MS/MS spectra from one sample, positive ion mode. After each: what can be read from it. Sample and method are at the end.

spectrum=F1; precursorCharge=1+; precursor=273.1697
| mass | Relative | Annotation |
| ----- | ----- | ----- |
| 153.0911 | 385 | C9H13O2+ |
| 159.1169 | 607 | C12H15+ |
| 177.1275 | 999 | C12H17O+ (C2H8O4 lost) |
| 181.0860 | 514 |  |
| 195.1380 | 468 | C12H19O2+ (C2H6O3 lost) |
| 205.1224 | 555 | C13H17O2+ (CH8O3 lost) |
| 209.1537 | 439 | C13H21O2+ (CH2O2 + H2O lost) |
| 223.1331 | 513 | C13H19O3+ (CH6O2 lost) |
| 227.1066 | 417 |  |
| 241.1435 | 503 | C13H21O4+ (CH4O lost) |
END
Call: C14H25O5+; most likely C14H24O5 as [M+H]+. No structure assigned. Confidence 0.91. RT 951 s.

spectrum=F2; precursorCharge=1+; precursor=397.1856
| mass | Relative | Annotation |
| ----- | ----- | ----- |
| 181.1223 | 999 | C11H17O2+ |
| 241.1225 | 421 |  |
| 273.1486 | 400 | C17H21O3+ |
| 287.1277 | 440 | C17H19O4+ |
| 301.1437 | 540 | C18H21O4+ (C2H8O4 lost) |
| 305.1373 | 469 |  |
| 319.1534 | 514 | C18H23O5+ (C2H6O3 lost) |
| 347.1487 | 633 | C19H23O6+ (CH6O2 lost) |
| 365.1590 | 415 | C19H25O7+ (CH4O lost) |
| 379.1740 | 501 |  |
END
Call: C20H29O8+; most likely C20H28O8 as [M+H]+. No structure assigned. Confidence 0.93. RT 952 s.

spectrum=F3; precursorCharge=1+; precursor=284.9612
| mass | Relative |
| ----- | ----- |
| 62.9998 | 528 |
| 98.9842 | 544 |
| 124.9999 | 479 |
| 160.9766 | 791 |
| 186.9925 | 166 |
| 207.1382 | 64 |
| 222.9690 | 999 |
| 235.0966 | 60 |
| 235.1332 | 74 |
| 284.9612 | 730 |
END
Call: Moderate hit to Tris(2-chloroethyl) phosphate, C(CCl)OP(=O)(OCCCl)OCCCl; C6H12Cl3O4P as [M+H]+. The formula is firmer than the structure. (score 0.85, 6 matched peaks). RT 953 s.

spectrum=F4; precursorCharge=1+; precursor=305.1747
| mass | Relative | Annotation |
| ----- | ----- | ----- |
| 173.0962 | 591 | C12H13O+ |
| 185.0964 | 227 | C13H13O+ |
| 199.1118 | 199 | C14H15O+ |
| 201.1275 | 231 | C14H17O+ |
| 227.1067 | 200 | C15H15O2+ (C3H10O2 lost) |
| 245.1173 | 252 | C15H17O3+ (C3H8O lost) |
| 245.1539 | 436 | C16H21O2+ (C2H4O2 lost) |
| 287.1274 | 215 |  |
| 287.1643 | 454 | C18H23O3+ (H2O lost) |
| 305.1744 | 999 | precursor |
END
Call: Composition C18H25O4+; not identified further. Confidence 1.00. RT 954 s.

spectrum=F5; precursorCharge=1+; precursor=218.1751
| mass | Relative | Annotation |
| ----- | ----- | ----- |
| 57.0338 | 68 | C3H5O+ |
| 81.0699 | 103 | C6H9+ |
| 95.0856 | 82 | C7H11+ |
| 137.1326 | 286 | C10H17+ (CH7NO3 lost) |
| 147.1169 | 170 | C11H15+ (H9NO3 lost) |
| 155.1431 | 76 | C10H19O+ (CH5NO2 lost) |
| 156.0736 | 62 |  |
| 165.1276 | 91 | C11H17O+ (2 H2O + NH3 lost) |
| 183.1380 | 100 | C11H19O2+ (H2O + NH3 lost) |
| 201.1486 | 999 | C11H21O3+ (NH3 lost) |
END
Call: C11H24NO3+; most likely C11H20O3 as [M+NH4]+. No structure assigned. Confidence 0.95. RT 955 s.

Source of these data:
Listed for the study as a whole: Synechococcus, environmental samples
Instrument: Q Exactive HF
Preparation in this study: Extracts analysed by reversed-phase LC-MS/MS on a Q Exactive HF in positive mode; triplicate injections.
Method: positive mode LC-MS/MS, Q Exactive HF
Dataset: DOM Interlab-LCMS 2021 - Lab24
Tags: InterLab Study, DOM
